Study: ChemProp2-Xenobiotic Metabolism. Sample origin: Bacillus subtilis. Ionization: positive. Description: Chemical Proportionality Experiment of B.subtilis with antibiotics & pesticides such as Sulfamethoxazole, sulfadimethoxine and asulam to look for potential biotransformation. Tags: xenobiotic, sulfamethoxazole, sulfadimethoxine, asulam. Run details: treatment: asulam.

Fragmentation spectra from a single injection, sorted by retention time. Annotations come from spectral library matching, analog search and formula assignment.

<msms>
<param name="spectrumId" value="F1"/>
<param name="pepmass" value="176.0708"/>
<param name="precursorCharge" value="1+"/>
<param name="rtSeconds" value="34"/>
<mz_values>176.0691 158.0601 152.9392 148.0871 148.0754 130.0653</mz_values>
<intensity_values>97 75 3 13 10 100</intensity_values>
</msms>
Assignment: Neutral formula C10H9NO2 ([M+H]+); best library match Indole-3-acetic acid, SMILES c1ccc2[nH]cc(CC(=O)O)c2c1.
Peak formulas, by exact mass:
130.0653 C9H8N+ indolylmethyl (quinolinium)
148.0754 C9H10NO+
158.0601 C10H8NO+
176.0691 C10H10NO2+ precursor

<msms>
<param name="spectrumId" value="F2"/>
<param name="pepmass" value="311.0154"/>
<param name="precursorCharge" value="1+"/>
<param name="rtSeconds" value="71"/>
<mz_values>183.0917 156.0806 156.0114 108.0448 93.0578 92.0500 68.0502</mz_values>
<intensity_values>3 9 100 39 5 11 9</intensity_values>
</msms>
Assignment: Composition C12H11N2O4S2+; not identified further. Class: Benzene and substituted derivatives.
Peak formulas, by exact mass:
68.0502 C4H6N+
92.0500 C6H6N+
108.0448 C6H6NO+
156.0114 C6H6NO2S+
156.0806 C11H10N+

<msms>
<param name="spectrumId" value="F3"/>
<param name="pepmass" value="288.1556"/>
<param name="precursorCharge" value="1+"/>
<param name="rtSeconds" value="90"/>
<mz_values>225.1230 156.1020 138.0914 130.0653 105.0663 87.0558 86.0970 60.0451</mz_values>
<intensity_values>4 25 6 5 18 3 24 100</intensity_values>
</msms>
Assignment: Composition C12H22N3O5+; not identified further. This ion alone may not settle the call.
Peak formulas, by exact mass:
60.0451 C2H6NO+
86.0970 C5H12N+
105.0663 C3H9N2O2+
130.0653 C9H8N+
138.0914 C8H12NO+
156.1020 C8H14NO2+
225.1230 C11H17N2O3+

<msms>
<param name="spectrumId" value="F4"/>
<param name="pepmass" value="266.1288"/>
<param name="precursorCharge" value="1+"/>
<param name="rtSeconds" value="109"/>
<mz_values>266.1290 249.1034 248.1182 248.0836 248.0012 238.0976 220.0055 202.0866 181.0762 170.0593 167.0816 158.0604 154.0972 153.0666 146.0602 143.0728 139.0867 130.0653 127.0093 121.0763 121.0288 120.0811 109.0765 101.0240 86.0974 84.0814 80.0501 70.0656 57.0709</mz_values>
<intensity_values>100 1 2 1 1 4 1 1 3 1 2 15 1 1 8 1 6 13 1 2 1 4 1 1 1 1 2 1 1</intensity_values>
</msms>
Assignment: C16H16N3O+ fits the precursor and fragments; [M+H]+ of C16H15N3O. Structure not assigned.
Peak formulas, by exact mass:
57.0709 C4H9+
70.0656 C4H8N+
80.0501 C5H6N+
84.0814 C5H10N+
120.0811 C8H10N+
121.0763 C7H9N2+
130.0653 C9H8N+
139.0867 C7H11N2O+
146.0602 C9H8NO+
158.0604 C10H8NO+
181.0762 C12H9N2+
238.0976 C14H12N3O+
248.1182 C16H14N3+
249.1034 C16H13N2O+
266.1290 C16H16N3O+ precursor

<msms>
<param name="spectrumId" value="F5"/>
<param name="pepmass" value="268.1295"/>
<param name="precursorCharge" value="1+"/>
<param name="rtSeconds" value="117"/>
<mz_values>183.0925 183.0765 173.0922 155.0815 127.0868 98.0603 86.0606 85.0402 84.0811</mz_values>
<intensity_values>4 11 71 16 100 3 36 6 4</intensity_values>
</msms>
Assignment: Best ion formula, uncertain: C12H18N3O4+.
Ranked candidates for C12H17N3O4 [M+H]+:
0.16 CCCC1NC(=O)N(CC(=O)N2CCCC2=O)C1=O (in silico)
0.84 not listed
Peak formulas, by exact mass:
84.0811 C5H10N+
85.0402 C3H5N2O+
86.0606 C4H8NO+
127.0868 C6H11N2O+
155.0815 C7H11N2O2+
173.0922 C7H13N2O3+
183.0765 C8H11N2O3+

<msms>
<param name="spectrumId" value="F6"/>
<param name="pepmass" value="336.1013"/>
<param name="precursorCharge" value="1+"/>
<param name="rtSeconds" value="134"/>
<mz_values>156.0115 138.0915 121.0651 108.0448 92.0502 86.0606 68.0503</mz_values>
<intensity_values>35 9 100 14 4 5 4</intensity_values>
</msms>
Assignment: Likely formula C15H17N3O4S ([M+H]+, ion C15H18N3O4S+).
Peak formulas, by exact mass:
86.0606 C4H8NO+
108.0448 C6H6NO+
121.0651 C8H9O+
138.0915 C8H12NO+
156.0115 C6H6NO2S+

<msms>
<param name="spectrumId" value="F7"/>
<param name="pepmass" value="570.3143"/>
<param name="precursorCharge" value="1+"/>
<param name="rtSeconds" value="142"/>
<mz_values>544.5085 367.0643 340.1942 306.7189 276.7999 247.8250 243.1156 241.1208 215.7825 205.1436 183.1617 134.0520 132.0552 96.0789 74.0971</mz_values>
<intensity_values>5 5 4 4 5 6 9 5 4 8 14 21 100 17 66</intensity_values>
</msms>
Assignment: Unassigned.

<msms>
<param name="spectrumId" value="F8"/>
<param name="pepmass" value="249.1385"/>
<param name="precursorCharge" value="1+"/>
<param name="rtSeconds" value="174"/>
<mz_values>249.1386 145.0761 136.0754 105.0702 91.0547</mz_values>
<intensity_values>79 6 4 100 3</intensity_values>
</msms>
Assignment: Best ion formula, uncertain: C17H17N2+.
Peak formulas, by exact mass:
105.0702 C8H9+
145.0761 C9H9N2+
249.1386 C17H17N2+ precursor

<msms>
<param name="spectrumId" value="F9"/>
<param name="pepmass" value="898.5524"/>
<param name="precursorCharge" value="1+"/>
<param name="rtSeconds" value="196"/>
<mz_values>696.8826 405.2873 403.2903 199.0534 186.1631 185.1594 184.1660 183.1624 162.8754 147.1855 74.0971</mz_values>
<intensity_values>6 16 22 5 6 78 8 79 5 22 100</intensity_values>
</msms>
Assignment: Unassigned.

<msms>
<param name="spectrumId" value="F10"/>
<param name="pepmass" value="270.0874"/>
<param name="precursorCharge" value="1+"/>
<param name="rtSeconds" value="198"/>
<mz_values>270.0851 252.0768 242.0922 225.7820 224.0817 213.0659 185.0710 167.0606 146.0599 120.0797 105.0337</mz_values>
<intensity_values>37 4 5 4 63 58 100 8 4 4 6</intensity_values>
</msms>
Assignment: Likely formula C14H11N3O3 ([M+H]+, ion C14H12N3O3+).
Ranked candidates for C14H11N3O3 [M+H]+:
0.13 O=C(O)CNC(=O)c1nccc2c1[nH]c1ccccc12 (in silico)
0.07 O=C(O)CNC(=O)c1cc2c(cn1)[nH]c1ccccc12 (in silico)
0.80 not listed
Peak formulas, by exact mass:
105.0337 C7H5O+
146.0599 C9H8NO+
167.0606 C11H7N2+
185.0710 C11H9N2O+
213.0659 C12H9N2O2+
224.0817 C13H10N3O+
242.0922 C13H12N3O2+
252.0768 C14H10N3O2+
270.0851 C14H12N3O3+ precursor

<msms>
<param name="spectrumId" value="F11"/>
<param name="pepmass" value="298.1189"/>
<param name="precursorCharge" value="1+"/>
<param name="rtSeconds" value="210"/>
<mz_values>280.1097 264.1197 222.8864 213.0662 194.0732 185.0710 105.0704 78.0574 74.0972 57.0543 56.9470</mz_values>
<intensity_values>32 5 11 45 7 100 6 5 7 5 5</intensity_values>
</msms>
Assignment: Likely formula C16H15N3O3 ([M+H]+, ion C16H16N3O3+).
Ranked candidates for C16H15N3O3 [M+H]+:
0.17 O=C(O)CCCNC(=O)c1cc2c(cn1)[nH]c1ccccc12 (in silico)
0.83 not listed
Peak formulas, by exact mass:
105.0704 C8H9+
185.0710 C11H9N2O+
213.0662 C12H9N2O2+

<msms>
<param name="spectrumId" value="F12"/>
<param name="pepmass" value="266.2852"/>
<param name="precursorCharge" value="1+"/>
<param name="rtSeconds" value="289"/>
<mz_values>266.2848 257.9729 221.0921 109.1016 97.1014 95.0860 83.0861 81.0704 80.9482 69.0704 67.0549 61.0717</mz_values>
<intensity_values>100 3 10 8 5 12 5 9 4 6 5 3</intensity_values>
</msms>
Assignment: Composition C18H36N+; not identified further.
Peak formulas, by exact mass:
67.0549 C5H7+
69.0704 C5H9+
81.0704 C6H9+
83.0861 C6H11+
95.0860 C7H11+
97.1014 C7H13+
109.1016 C8H13+
266.2848 C18H36N+ precursor

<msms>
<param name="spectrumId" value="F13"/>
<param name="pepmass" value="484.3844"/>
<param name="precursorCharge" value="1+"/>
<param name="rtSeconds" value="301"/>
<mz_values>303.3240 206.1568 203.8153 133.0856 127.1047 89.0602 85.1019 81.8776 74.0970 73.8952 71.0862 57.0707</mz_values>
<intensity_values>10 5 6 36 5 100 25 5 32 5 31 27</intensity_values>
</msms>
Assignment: Composition C24H54NO8+; not identified further.
Peak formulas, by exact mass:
57.0707 C4H9+
71.0862 C5H11+
85.1019 C6H13+
89.0602 C4H9O2+
133.0856 C6H13O3+

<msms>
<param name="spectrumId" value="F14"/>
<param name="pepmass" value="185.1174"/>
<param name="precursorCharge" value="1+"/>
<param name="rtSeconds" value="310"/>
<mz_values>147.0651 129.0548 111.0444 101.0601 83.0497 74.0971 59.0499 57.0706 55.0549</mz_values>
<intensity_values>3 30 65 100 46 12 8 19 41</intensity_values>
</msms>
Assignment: Composition C10H17O3+; not identified further. Class: Fatty Acyls.
Peak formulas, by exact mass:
55.0549 C4H7+
57.0706 C4H9+
59.0499 C3H7O+
83.0497 C5H7O+
101.0601 C5H9O2+
111.0444 C6H7O2+
129.0548 C6H9O3+

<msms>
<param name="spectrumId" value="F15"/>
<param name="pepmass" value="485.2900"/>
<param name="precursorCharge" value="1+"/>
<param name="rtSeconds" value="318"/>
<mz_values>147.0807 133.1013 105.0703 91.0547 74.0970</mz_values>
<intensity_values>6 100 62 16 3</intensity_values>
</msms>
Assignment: Composition C29H41O6+; not identified further.
Peak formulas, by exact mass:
91.0547 C7H7+
105.0703 C8H9+
133.1013 C10H13+
147.0807 C10H11O+

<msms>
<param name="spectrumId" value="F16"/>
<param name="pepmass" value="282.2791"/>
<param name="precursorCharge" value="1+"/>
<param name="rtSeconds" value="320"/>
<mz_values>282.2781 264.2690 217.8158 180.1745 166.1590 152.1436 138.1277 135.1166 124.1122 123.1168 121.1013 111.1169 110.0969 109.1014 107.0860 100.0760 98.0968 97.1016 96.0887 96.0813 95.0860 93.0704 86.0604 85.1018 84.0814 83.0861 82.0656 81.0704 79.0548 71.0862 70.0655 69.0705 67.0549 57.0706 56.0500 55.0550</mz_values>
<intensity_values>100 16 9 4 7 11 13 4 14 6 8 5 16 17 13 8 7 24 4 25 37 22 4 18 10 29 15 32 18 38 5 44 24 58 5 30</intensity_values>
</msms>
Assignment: Composition C18H36NO+; not identified further.
Peak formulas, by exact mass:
55.0550 C4H7+
56.0500 C3H6N+
57.0706 C4H9+
67.0549 C5H7+
69.0705 C5H9+
70.0655 C4H8N+
71.0862 C5H11+
79.0548 C6H7+
81.0704 C6H9+
82.0656 C5H8N+
83.0861 C6H11+
84.0814 C5H10N+
85.1018 C6H13+
86.0604 C4H8NO+
93.0704 C7H9+
95.0860 C7H11+
96.0813 C6H10N+
97.1016 C7H13+
98.0968 C6H12N+
100.0760 C5H10NO+
107.0860 C8H11+
109.1014 C8H13+
110.0969 C7H12N+
111.1169 C8H15+
121.1013 C9H13+
123.1168 C9H15+
124.1122 C8H14N+
135.1166 C10H15+
138.1277 C9H16N+
152.1436 C10H18N+
166.1590 C11H20N+
180.1745 C12H22N+
264.2690 C18H34N+
282.2781 C18H36NO+ precursor

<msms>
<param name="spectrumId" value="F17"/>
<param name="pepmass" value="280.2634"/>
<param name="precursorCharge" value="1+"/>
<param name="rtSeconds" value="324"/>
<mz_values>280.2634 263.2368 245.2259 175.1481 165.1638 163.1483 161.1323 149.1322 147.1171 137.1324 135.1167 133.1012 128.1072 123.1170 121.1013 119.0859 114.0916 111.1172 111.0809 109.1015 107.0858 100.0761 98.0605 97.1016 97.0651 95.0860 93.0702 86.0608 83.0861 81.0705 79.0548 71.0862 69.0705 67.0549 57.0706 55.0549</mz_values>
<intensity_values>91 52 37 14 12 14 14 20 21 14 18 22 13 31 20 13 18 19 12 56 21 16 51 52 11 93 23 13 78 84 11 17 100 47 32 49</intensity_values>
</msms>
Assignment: Composition C18H34NO+; not identified further. Class: Fatty Acyls.
Peak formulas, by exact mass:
55.0549 C4H7+
57.0706 C4H9+
67.0549 C5H7+
69.0705 C5H9+
71.0862 C5H11+
79.0548 C6H7+
81.0705 C6H9+
83.0861 C6H11+
86.0608 C4H8NO+
93.0702 C7H9+
95.0860 C7H11+
97.0651 C6H9O+
97.1016 C7H13+
98.0605 C5H8NO+
100.0761 C5H10NO+
107.0858 C8H11+
109.1015 C8H13+
111.0809 C7H11O+
111.1172 C8H15+
114.0916 C6H12NO+
119.0859 C9H11+
121.1013 C9H13+
123.1170 C9H15+
128.1072 C7H14NO+
133.1012 C10H13+
135.1167 C10H15+
137.1324 C10H17+
147.1171 C11H15+
149.1322 C11H17+
163.1483 C12H19+
165.1638 C12H21+
245.2259 C18H29+
263.2368 C18H31O+
280.2634 C18H34NO+ precursor

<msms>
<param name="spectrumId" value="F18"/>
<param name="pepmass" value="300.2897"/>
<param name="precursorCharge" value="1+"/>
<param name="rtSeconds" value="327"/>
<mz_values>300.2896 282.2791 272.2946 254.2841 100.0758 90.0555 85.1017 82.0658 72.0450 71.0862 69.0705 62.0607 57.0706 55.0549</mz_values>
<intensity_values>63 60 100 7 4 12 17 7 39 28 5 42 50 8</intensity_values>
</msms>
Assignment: N-acylethanolamine; NAE 16:0; C18H37NO2; [M+H]+.
Peak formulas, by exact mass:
55.0549 C4H7+
57.0706 C4H9+
62.0607 C2H8NO+
69.0705 C5H9+
71.0862 C5H11+
72.0450 C3H6NO+
82.0658 C5H8N+
85.1017 C6H13+
90.0555 C3H8NO2+
100.0758 C5H10NO+
254.2841 C17H36N+
272.2946 C17H38NO+
282.2791 C18H36NO+
300.2896 C18H38NO2+ precursor
